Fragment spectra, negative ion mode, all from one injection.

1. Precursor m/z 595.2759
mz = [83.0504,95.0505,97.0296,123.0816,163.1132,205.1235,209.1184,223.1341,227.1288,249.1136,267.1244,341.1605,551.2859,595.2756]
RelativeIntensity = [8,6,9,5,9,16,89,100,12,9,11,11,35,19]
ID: Ion C30H43O12-, likely [M-H]- of C30H44O12; structure open. Confidence 0.92. Energy setting: 27.5.
Peaks: 83.0504: C5H7O-; 95.0505: C6H7O-; 97.0296: C5H5O2-; 123.0816: C8H11O-; 163.1132: C11H15O-; 205.1235: C13H17O2-; 209.1184: C12H17O3-; 223.1341: C13H19O3-; 227.1288: C12H19O4-; 249.1136: C14H17O4-; 267.1244: C14H19O5-; 341.1605: C17H25O7-; 551.2859: C29H43O10- loss of CO2; 595.2756: C30H43O12- precursor

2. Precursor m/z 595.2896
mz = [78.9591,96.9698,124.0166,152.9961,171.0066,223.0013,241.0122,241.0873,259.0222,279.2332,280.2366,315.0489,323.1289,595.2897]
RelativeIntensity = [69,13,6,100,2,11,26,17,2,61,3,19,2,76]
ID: Level 3: LPI 18:2 | C27H49O12P | [M-H]-. Double-bond position and branching are not determined. Energy setting: 27.5.
Peaks: 78.9591: O3P-; 96.9698: H2O4P-; 152.9961: C3H6O5P-; 223.0013: C6H8O7P-; 241.0122: C6H10O8P-; 241.0873: C15H13O3-; 279.2332: C18H31O2-; 315.0489: C9H16O10P-; 595.2897: C27H48O12P- precursor

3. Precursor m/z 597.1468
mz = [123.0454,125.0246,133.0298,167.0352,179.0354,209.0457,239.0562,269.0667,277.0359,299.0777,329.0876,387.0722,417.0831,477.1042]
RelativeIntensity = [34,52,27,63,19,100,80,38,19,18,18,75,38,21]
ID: Ion C26H29O16-, likely [M-H]- of C26H30O16; structure open. Confidence 1.00. Energy setting: 27.5.
Peaks: 123.0454: C7H7O2-; 125.0246: C6H5O3-; 133.0298: C8H5O2-; 167.0352: C8H7O4-; 179.0354: C9H7O4-; 209.0457: C10H9O5-; 239.0562: C11H11O6-; 269.0667: C12H13O7-; 277.0359: C13H9O7-; 299.0777: C13H15O8-; 329.0876: C14H17O9-; 387.0722: C19H15O9-; 417.0831: C20H17O10-; 477.1042: C22H21O12-

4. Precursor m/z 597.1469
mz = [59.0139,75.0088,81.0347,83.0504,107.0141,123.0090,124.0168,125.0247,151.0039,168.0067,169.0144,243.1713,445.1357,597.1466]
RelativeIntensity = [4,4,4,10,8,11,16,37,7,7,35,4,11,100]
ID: The ion is C26H29O16-. Confidence 0.99. Energy setting: 27.5.
Peaks: 59.0139: C2H3O2-; 75.0088: C2H3O3-; 81.0347: C5H5O-; 83.0504: C5H7O-; 124.0168: C6H4O3-•; 125.0247: C6H5O3-; 168.0067: C7H4O5-•; 169.0144: C7H5O5-; 445.1357: C19H25O12-; 597.1466: C26H29O16- precursor

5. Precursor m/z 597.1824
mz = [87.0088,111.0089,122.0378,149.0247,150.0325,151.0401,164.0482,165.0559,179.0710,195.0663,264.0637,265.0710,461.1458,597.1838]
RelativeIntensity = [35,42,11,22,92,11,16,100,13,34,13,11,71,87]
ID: The ion is C27H33O15-. Confidence 0.95. Energy setting: 27.5.
Peaks: 87.0088: C3H3O3-; 111.0089: C5H3O3-; 122.0378: C7H6O2-•; 149.0247: C8H5O3-; 150.0325: C8H6O3-•; 151.0401: C8H7O3-; 164.0482: C9H8O3-•; 165.0559: C9H9O3-; 179.0710: C10H11O3-; 195.0663: C10H11O4-; 264.0637: C13H12O6-•; 461.1458: C23H25O10-; 597.1838: C27H33O15- precursor

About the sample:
Species named by the depositors: Stachyurus yunnanensis
Mass spectrometer: Q Exactive
Dataset: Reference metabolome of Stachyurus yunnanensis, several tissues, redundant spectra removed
